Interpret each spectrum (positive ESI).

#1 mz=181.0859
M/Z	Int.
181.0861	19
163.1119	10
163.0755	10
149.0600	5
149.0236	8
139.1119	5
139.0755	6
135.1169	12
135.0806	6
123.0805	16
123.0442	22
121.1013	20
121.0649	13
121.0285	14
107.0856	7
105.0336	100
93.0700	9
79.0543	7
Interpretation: Composition C10H13O3+; not identified further. Estimated probability 1.00. Retention 14.3 min.
Peaks:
79.0543 = C6H7+
93.0700 = C7H9+
105.0336 = C7H5O+
107.0856 = C8H11+
121.0285 = C7H5O2+
121.0649 = C8H9O+
123.0442 = C7H7O2+
123.0805 = C8H11O+
135.0806 = C9H11O+
139.0755 = C8H11O2+
149.0600 = C9H9O2+
163.0755 = C10H11O2+
181.0861 = precursor

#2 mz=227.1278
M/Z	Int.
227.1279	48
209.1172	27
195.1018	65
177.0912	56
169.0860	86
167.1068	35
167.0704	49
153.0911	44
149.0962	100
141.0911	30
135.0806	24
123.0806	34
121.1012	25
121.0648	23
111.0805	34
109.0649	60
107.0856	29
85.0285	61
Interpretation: Ion C12H19O4+, likely [M+H]+ of C12H18O4; structure open. Estimated probability 0.88. Retention 14.3 min.
Peaks:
85.0285 = C4H5O2+
107.0856 = C8H11+
109.0649 = C7H9O+
111.0805 = C7H11O+
121.0648 = C8H9O+
121.1012 = C9H13+
123.0806 = C8H11O+
135.0806 = C9H11O+
141.0911 = C8H13O2+
149.0962 = C10H13O+
153.0911 = C9H13O2+
167.0704 = C9H11O3+
167.1068 = C10H15O2+
169.0860 = C9H13O3+
177.0912 = C11H13O2+
195.1018 = C11H15O3+
209.1172 = C12H17O3+
227.1279 = precursor

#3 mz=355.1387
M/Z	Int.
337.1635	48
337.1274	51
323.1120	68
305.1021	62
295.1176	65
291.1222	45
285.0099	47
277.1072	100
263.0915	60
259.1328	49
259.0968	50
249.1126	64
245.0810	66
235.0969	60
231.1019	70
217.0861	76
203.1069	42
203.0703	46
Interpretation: Ion C17H23O8+, likely [M+H]+ of C17H22O8; structure open. Estimated probability 0.95. Retention 14.3 min.
Peaks:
203.0703 = C12H11O3+
203.1069 = C13H15O2+
217.0861 = C13H13O3+
231.1019 = C14H15O3+
235.0969 = C13H15O4+
245.0810 = C14H13O4+
249.1126 = C14H17O4+
259.0968 = C15H15O4+
259.1328 = C16H19O3+
263.0915 = C14H15O5+
277.1072 = C15H17O5+
291.1222 = C16H19O5+
295.1176 = C15H19O6+
305.1021 = C16H17O6+
323.1120 = C16H19O7+

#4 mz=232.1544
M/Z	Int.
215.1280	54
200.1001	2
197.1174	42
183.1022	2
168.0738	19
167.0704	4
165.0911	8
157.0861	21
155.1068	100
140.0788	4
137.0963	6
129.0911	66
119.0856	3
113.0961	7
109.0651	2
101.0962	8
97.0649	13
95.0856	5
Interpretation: Composition C11H22NO4+; not identified further. Estimated probability 1.00. Retention 14.3 min.
Peaks:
95.0856 = C7H11+
97.0649 = C6H9O+
101.0962 = C6H13O+
113.0961 = C7H13O+
129.0911 = C7H13O2+
137.0963 = C9H13O+
155.1068 = C9H15O2+
157.0861 = C8H13O3+
165.0911 = C10H13O2+
197.1174 = C11H17O3+
215.1280 = C11H19O4+

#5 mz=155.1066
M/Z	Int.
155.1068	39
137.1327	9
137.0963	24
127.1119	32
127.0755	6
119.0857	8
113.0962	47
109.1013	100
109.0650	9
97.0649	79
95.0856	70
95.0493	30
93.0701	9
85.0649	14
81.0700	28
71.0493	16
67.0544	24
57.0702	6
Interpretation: Composition C9H15O2+; not identified further. Estimated probability 1.00. Retention 14.3 min.
Peaks:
57.0702 = C4H9+
67.0544 = C5H7+
71.0493 = C4H7O+
81.0700 = C6H9+
85.0649 = C5H9O+
93.0701 = C7H9+
95.0493 = C6H7O+
95.0856 = C7H11+
97.0649 = C6H9O+
109.0650 = C7H9O+
109.1013 = C8H13+
113.0962 = C7H13O+
119.0857 = C9H11+
127.0755 = C7H11O2+
127.1119 = C8H15O+
137.0963 = C9H13O+
155.1068 = precursor

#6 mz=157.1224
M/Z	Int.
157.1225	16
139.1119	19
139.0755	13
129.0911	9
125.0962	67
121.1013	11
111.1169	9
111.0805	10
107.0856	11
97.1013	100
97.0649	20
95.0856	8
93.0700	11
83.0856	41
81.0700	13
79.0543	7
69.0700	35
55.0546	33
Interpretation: Composition C9H17O2+; not identified further. Estimated probability 1.00. Retention 14.3 min.
Peaks:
55.0546 = C4H7+
69.0700 = C5H9+
79.0543 = C6H7+
81.0700 = C6H9+
83.0856 = C6H11+
93.0700 = C7H9+
95.0856 = C7H11+
97.0649 = C6H9O+
97.1013 = C7H13+
107.0856 = C8H11+
111.0805 = C7H11O+
111.1169 = C8H15+
121.1013 = C9H13+
125.0962 = C8H13O+
129.0911 = C7H13O2+
139.1119 = C9H15O+
157.1225 = precursor

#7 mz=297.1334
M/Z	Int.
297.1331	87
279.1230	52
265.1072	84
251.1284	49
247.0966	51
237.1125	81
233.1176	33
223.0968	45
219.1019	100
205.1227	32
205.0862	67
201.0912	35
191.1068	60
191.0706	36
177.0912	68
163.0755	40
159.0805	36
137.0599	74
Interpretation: Composition C15H21O6+; not identified further. Estimated probability 1.00. Retention 14.3 min.
Peaks:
137.0599 = C8H9O2+
159.0805 = C11H11O+
163.0755 = C10H11O2+
177.0912 = C11H13O2+
191.0706 = C11H11O3+
191.1068 = C12H15O2+
201.0912 = C13H13O2+
205.0862 = C12H13O3+
205.1227 = C13H17O2+
219.1019 = C13H15O3+
223.0968 = C12H15O4+
233.1176 = C14H17O3+
237.1125 = C13H17O4+
247.0966 = C14H15O4+
251.1284 = C14H19O4+
265.1072 = C14H17O5+
279.1230 = C15H19O5+
297.1331 = precursor

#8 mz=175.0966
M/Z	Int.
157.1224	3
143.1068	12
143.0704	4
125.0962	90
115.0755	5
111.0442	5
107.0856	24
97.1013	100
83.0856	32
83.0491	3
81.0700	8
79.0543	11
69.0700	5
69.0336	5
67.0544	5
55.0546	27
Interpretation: Ion C8H15O4+, likely [M+H]+ of C8H14O4; structure open. Estimated probability 0.73. Retention 14.3 min.
Ranked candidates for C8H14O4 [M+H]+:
Dimethyl adipate, COC(=O)CCCCC(=O)OC, p=0.14
something else, p=0.86
Peaks:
55.0546 = C4H7+
67.0544 = C5H7+
69.0336 = C4H5O+
69.0700 = C5H9+
79.0543 = C6H7+
81.0700 = C6H9+
83.0856 = C6H11+
97.1013 = C7H13+
111.0442 = C6H7O2+
115.0755 = C6H11O2+

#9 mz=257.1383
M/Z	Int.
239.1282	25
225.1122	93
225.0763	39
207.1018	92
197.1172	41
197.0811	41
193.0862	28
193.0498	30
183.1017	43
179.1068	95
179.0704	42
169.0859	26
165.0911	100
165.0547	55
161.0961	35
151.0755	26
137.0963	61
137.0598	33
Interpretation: Ion C13H21O5+, likely [M+H]+ of C13H20O5; structure open. Estimated probability 0.85. Retention 14.4 min.
Peaks:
137.0598 = C8H9O2+
137.0963 = C9H13O+
151.0755 = C9H11O2+
161.0961 = C11H13O+
165.0911 = C10H13O2+
169.0859 = C9H13O3+
179.0704 = C10H11O3+
179.1068 = C11H15O2+
183.1017 = C10H15O3+
193.0862 = C11H13O3+
197.0811 = C10H13O4+
197.1172 = C11H17O3+
207.1018 = C12H15O3+
225.1122 = C12H17O4+
239.1282 = C13H19O4+

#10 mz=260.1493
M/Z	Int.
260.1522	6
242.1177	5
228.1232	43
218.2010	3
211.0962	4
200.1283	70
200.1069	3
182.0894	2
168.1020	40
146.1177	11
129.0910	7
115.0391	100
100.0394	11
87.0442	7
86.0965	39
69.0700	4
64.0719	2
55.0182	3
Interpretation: Composition C12H22NO5+; not identified further. Likely class: Carboxylic acids and derivatives. Estimated probability 1.00. Retention 14.4 min.
Peaks:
69.0700 = C5H9+
86.0965 = C5H12N+
87.0442 = C4H7O2+
100.0394 = C4H6NO2+
115.0391 = C5H7O3+
129.0910 = C7H13O2+
146.1177 = C7H16NO2+
168.1020 = C9H14NO2+
200.1283 = C10H18NO3+
228.1232 = C11H18NO4+
260.1522 = precursor

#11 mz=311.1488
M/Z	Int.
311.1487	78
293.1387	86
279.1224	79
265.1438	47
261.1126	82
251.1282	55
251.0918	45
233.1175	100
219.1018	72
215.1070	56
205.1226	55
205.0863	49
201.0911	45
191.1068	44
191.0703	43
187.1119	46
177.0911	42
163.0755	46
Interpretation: Ion C16H23O6+, likely [M+H]+ of C16H22O6; structure open. Estimated probability 0.91. Retention 14.4 min.
Peaks:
163.0755 = C10H11O2+
177.0911 = C11H13O2+
187.1119 = C13H15O+
191.0703 = C11H11O3+
191.1068 = C12H15O2+
201.0911 = C13H13O2+
205.0863 = C12H13O3+
205.1226 = C13H17O2+
215.1070 = C14H15O2+
219.1018 = C13H15O3+
233.1175 = C14H17O3+
251.0918 = C13H15O5+
251.1282 = C14H19O4+
261.1126 = C15H17O4+
265.1438 = C15H21O4+
279.1224 = C15H19O5+
293.1387 = C16H21O5+
311.1487 = precursor

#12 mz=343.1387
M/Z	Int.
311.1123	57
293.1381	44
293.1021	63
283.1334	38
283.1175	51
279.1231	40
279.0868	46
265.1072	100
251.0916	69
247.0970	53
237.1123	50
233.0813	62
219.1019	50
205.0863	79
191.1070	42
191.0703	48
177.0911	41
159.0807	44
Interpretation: Ion C16H23O8+, likely [M+H]+ of C16H22O8; structure open. Estimated probability 0.94. Retention 14.4 min.
Peaks:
159.0807 = C11H11O+
177.0911 = C11H13O2+
191.0703 = C11H11O3+
191.1070 = C12H15O2+
205.0863 = C12H13O3+
219.1019 = C13H15O3+
233.0813 = C13H13O4+
237.1123 = C13H17O4+
247.0970 = C14H15O4+
251.0916 = C13H15O5+
265.1072 = C14H17O5+
279.0868 = C14H15O6+
279.1231 = C15H19O5+
283.1175 = C14H19O6+
293.1021 = C15H17O6+
311.1123 = C15H19O7+

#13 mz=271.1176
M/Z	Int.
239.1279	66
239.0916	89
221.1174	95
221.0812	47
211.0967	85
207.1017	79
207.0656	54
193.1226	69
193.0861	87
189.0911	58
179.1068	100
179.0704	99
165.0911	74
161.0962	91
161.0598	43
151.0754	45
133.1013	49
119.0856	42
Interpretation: Ion C13H19O6+, likely [M+H]+ of C13H18O6; structure open. Estimated probability 0.82. Retention 14.4 min.
Peaks:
119.0856 = C9H11+
133.1013 = C10H13+
151.0754 = C9H11O2+
161.0598 = C10H9O2+
161.0962 = C11H13O+
165.0911 = C10H13O2+
179.0704 = C10H11O3+
179.1068 = C11H15O2+
189.0911 = C12H13O2+
193.0861 = C11H13O3+
193.1226 = C12H17O2+
207.0656 = C11H11O4+
207.1017 = C12H15O3+
211.0967 = C11H15O4+
221.0812 = C12H13O4+
239.0916 = C12H15O5+

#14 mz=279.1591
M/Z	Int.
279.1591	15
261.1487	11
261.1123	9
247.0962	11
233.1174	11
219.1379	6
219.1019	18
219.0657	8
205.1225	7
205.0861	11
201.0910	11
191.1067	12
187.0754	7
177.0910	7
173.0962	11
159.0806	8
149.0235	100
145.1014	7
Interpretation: Composition C16H23O4+; not identified further. Likely class: Benzene and substituted derivatives. Estimated probability 1.00. Retention 14.4 min.
Peaks:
145.1014 = C11H13+
149.0235 = C8H5O3+
159.0806 = C11H11O+
173.0962 = C12H13O+
177.0910 = C11H13O2+
191.1067 = C12H15O2+
201.0910 = C13H13O2+
205.0861 = C12H13O3+
205.1225 = C13H17O2+
219.1019 = C13H15O3+
219.1379 = C14H19O2+
233.1174 = C14H17O3+
261.1487 = C16H21O3+
279.1591 = precursor

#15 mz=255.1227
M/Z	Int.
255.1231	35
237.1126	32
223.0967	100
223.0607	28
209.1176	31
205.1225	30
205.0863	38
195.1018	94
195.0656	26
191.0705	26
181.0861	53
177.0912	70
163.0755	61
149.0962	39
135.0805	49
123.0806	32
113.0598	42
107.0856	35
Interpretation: Ion C13H19O5+, likely [M+H]+ of C13H18O5; structure open. Estimated probability 0.88. Retention 14.5 min.
Peaks:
107.0856 = C8H11+
113.0598 = C6H9O2+
123.0806 = C8H11O+
135.0805 = C9H11O+
149.0962 = C10H13O+
163.0755 = C10H11O2+
177.0912 = C11H13O2+
181.0861 = C10H13O3+
191.0705 = C11H11O3+
195.0656 = C10H11O4+
195.1018 = C11H15O3+
205.0863 = C12H13O3+
209.1176 = C12H17O3+
223.0967 = C12H15O4+
237.1126 = C13H17O4+
255.1231 = precursor

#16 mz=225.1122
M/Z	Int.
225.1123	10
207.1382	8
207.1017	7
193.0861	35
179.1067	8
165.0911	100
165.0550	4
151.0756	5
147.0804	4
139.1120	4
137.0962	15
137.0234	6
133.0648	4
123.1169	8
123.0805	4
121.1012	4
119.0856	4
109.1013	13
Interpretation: Composition C12H17O4+; not identified further. Estimated probability 1.00. Retention 14.5 min.
Peaks:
109.1013 = C8H13+
119.0856 = C9H11+
123.0805 = C8H11O+
123.1169 = C9H15+
137.0234 = C7H5O3+
137.0962 = C9H13O+
139.1120 = C9H15O+
147.0804 = C10H11O+
151.0756 = C9H11O2+
165.0550 = C9H9O3+
165.0911 = C10H13O2+
179.1067 = C11H15O2+
193.0861 = C11H13O3+
207.1017 = C12H15O3+
225.1123 = precursor

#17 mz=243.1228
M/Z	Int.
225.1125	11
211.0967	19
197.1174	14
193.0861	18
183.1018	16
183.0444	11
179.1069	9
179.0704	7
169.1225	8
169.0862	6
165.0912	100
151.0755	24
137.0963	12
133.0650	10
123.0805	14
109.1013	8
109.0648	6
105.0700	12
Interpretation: Ion C12H19O5+, likely [M+H]+ of C12H18O5; structure open. Estimated probability 0.92. Retention 14.5 min.
Peaks:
105.0700 = C8H9+
109.0648 = C7H9O+
109.1013 = C8H13+
123.0805 = C8H11O+
133.0650 = C9H9O+
137.0963 = C9H13O+
151.0755 = C9H11O2+
165.0912 = C10H13O2+
169.0862 = C9H13O3+
169.1225 = C10H17O2+
179.0704 = C10H11O3+
179.1069 = C11H15O2+
183.1018 = C10H15O3+
193.0861 = C11H13O3+
197.1174 = C11H17O3+
211.0967 = C11H15O4+
225.1125 = C12H17O4+

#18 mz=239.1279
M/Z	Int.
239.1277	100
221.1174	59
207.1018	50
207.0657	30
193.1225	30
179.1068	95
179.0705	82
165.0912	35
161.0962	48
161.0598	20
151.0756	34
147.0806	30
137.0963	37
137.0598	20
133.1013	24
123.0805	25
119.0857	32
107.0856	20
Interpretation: Composition C13H19O4+; not identified further. Estimated probability 1.00. Retention 14.5 min.
Peaks:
107.0856 = C8H11+
119.0857 = C9H11+
123.0805 = C8H11O+
133.1013 = C10H13+
137.0598 = C8H9O2+
137.0963 = C9H13O+
147.0806 = C10H11O+
151.0756 = C9H11O2+
161.0598 = C10H9O2+
161.0962 = C11H13O+
165.0912 = C10H13O2+
179.0705 = C10H11O3+
179.1068 = C11H15O2+
193.1225 = C12H17O2+
207.1018 = C12H15O3+
221.1174 = C13H17O3+
239.1277 = precursor

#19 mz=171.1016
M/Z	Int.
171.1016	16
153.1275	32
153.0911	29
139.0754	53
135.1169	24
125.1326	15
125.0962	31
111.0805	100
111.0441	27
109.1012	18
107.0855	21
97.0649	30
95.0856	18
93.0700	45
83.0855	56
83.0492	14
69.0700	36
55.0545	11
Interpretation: Composition C9H15O3+; not identified further. Estimated probability 1.00. Retention 14.5 min.
Peaks:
55.0545 = C4H7+
69.0700 = C5H9+
83.0492 = C5H7O+
83.0855 = C6H11+
93.0700 = C7H9+
95.0856 = C7H11+
97.0649 = C6H9O+
107.0855 = C8H11+
109.1012 = C8H13+
111.0441 = C6H7O2+
111.0805 = C7H11O+
125.0962 = C8H13O+
139.0754 = C8H11O2+
153.0911 = C9H13O2+
171.1016 = precursor

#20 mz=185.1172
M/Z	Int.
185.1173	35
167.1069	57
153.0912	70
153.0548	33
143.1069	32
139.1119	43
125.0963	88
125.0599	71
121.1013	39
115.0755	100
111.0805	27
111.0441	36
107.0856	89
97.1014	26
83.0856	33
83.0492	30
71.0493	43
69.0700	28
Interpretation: Ion C10H17O3+, likely [M+H]+ of C10H16O3; structure open. Estimated probability 0.89. Retention 14.5 min.
Peaks:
69.0700 = C5H9+
71.0493 = C4H7O+
83.0492 = C5H7O+
83.0856 = C6H11+
97.1014 = C7H13+
107.0856 = C8H11+
111.0441 = C6H7O2+
111.0805 = C7H11O+
115.0755 = C6H11O2+
121.1013 = C9H13+
125.0599 = C7H9O2+
125.0963 = C8H13O+
139.1119 = C9H15O+
143.1069 = C8H15O2+
153.0912 = C9H13O2+
167.1069 = C10H15O2+
185.1173 = precursor

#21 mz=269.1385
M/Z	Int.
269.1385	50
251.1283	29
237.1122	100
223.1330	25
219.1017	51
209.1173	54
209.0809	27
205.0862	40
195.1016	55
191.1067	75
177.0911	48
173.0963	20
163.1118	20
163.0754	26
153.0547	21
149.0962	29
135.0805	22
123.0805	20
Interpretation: Composition C14H21O5+; not identified further. Estimated probability 1.00. Retention 14.5 min.
Peaks:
123.0805 = C8H11O+
135.0805 = C9H11O+
149.0962 = C10H13O+
153.0547 = C8H9O3+
163.0754 = C10H11O2+
163.1118 = C11H15O+
173.0963 = C12H13O+
177.0911 = C11H13O2+
191.1067 = C12H15O2+
195.1016 = C11H15O3+
205.0862 = C12H13O3+
209.0809 = C11H13O4+
209.1173 = C12H17O3+
219.1017 = C13H15O3+
223.1330 = C13H19O3+
237.1122 = C13H17O4+
251.1283 = C14H19O4+
269.1385 = precursor

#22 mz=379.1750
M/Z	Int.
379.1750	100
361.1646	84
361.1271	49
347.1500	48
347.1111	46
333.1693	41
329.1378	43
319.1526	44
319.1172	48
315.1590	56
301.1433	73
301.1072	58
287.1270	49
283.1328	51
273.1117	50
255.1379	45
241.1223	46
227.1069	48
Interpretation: Ion C20H27O7+, likely [M+H]+ of C20H26O7; structure open. Estimated probability 0.93. Retention 14.6 min.
Peaks:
227.1069 = C15H15O2+
241.1223 = C16H17O2+
255.1379 = C17H19O2+
273.1117 = C16H17O4+
283.1328 = C18H19O3+
301.1072 = C17H17O5+
301.1433 = C18H21O4+
315.1590 = C19H23O4+
319.1172 = C17H19O6+
329.1378 = C19H21O5+
333.1693 = C19H25O5+
347.1500 = C19H23O6+
361.1646 = C20H25O6+
379.1750 = precursor

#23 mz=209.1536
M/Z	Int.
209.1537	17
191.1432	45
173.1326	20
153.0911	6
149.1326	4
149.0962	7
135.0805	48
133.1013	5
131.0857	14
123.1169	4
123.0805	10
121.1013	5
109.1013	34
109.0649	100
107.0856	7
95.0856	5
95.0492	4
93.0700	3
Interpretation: Composition C13H21O2+; not identified further. Estimated probability 1.00. Retention 14.6 min.
Peaks:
95.0856 = C7H11+
107.0856 = C8H11+
109.0649 = C7H9O+
109.1013 = C8H13+
121.1013 = C9H13+
123.0805 = C8H11O+
123.1169 = C9H15+
131.0857 = C10H11+
133.1013 = C10H13+
135.0805 = C9H11O+
149.0962 = C10H13O+
149.1326 = C11H17+
153.0911 = C9H13O2+
173.1326 = C13H17+
191.1432 = C13H19O+
209.1537 = precursor

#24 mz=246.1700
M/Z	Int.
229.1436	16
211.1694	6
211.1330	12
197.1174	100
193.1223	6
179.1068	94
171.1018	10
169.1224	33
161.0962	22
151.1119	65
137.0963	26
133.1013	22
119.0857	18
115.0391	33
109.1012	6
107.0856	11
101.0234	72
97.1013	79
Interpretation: Composition C12H24NO4+; not identified further. Estimated probability 1.00. Retention 14.6 min.
Peaks:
97.1013 = C7H13+
101.0234 = C4H5O3+
107.0856 = C8H11+
109.1012 = C8H13+
115.0391 = C5H7O3+
119.0857 = C9H11+
133.1013 = C10H13+
137.0963 = C9H13O+
151.1119 = C10H15O+
161.0962 = C11H13O+
169.1224 = C10H17O2+
171.1018 = C9H15O3+
179.1068 = C11H15O2+
193.1223 = C12H17O2+
197.1174 = C11H17O3+
211.1330 = C12H19O3+
229.1436 = C12H21O4+

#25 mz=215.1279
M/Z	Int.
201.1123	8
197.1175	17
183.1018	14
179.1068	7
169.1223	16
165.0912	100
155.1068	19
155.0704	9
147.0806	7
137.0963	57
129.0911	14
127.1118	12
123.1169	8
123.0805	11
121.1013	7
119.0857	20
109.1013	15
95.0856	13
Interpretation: Composition C11H19O4+; not identified further. Estimated probability 1.00. Retention 14.6 min.
Peaks:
95.0856 = C7H11+
109.1013 = C8H13+
119.0857 = C9H11+
121.1013 = C9H13+
123.0805 = C8H11O+
123.1169 = C9H15+
127.1118 = C8H15O+
129.0911 = C7H13O2+
137.0963 = C9H13O+
147.0806 = C10H11O+
155.0704 = C8H11O3+
155.1068 = C9H15O2+
165.0912 = C10H13O2+
169.1223 = C10H17O2+
179.1068 = C11H15O2+
183.1018 = C10H15O3+
197.1175 = C11H17O3+
201.1123 = C10H17O4+

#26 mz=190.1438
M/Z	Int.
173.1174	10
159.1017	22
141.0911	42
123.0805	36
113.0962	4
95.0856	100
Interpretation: Composition C9H20NO3+; not identified further. Estimated probability 1.00. Retention 14.6 min.
Peaks:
95.0856 = C7H11+
113.0962 = C7H13O+
123.0805 = C8H11O+
141.0911 = C8H13O2+
159.1017 = C8H15O3+
173.1174 = C9H17O3+

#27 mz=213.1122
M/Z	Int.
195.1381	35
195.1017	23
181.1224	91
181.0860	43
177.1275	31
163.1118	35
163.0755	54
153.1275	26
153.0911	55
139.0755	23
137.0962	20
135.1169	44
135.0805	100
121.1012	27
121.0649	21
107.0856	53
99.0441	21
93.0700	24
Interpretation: Composition C11H17O4+; not identified further. Estimated probability 1.00. Retention 14.6 min.
Peaks:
93.0700 = C7H9+
99.0441 = C5H7O2+
107.0856 = C8H11+
121.0649 = C8H9O+
121.1012 = C9H13+
135.0805 = C9H11O+
135.1169 = C10H15+
137.0962 = C9H13O+
139.0755 = C8H11O2+
153.0911 = C9H13O2+
163.0755 = C10H11O2+
181.0860 = C10H13O3+
195.1017 = C11H15O3+

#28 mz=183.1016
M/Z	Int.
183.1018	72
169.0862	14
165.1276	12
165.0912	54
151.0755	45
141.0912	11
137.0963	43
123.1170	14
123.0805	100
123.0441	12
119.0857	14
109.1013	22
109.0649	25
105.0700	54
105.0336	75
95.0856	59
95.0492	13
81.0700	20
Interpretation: Composition C10H15O3+; not identified further. Estimated probability 1.00. Retention 14.6 min.
Peaks:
81.0700 = C6H9+
95.0492 = C6H7O+
95.0856 = C7H11+
105.0336 = C7H5O+
105.0700 = C8H9+
109.0649 = C7H9O+
109.1013 = C8H13+
119.0857 = C9H11+
123.0441 = C7H7O2+
123.0805 = C8H11O+
137.0963 = C9H13O+
141.0912 = C8H13O2+
151.0755 = C9H11O2+
165.0912 = C10H13O2+
169.0862 = C9H13O3+
183.1018 = precursor

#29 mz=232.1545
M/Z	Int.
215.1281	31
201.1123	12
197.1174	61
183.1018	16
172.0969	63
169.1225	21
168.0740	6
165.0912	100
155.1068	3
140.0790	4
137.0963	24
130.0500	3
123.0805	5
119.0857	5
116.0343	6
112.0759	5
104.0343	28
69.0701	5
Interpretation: Composition C11H22NO4+; not identified further. Estimated probability 1.00. Retention 14.6 min.
Peaks:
69.0701 = C5H9+
119.0857 = C9H11+
123.0805 = C8H11O+
137.0963 = C9H13O+
165.0912 = C10H13O2+
169.1225 = C10H17O2+
172.0969 = C8H14NO3+
183.1018 = C10H15O3+
197.1174 = C11H17O3+
201.1123 = C10H17O4+
215.1281 = C11H19O4+

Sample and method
Source given for the study: environmental samples
Study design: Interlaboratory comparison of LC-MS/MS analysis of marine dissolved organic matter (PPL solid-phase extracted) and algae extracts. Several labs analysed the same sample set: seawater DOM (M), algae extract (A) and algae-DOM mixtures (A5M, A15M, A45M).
Material: algae extract 45% in marine DOM
Extract: PPL solid-phase extraction
Method: laboratory 24
Study: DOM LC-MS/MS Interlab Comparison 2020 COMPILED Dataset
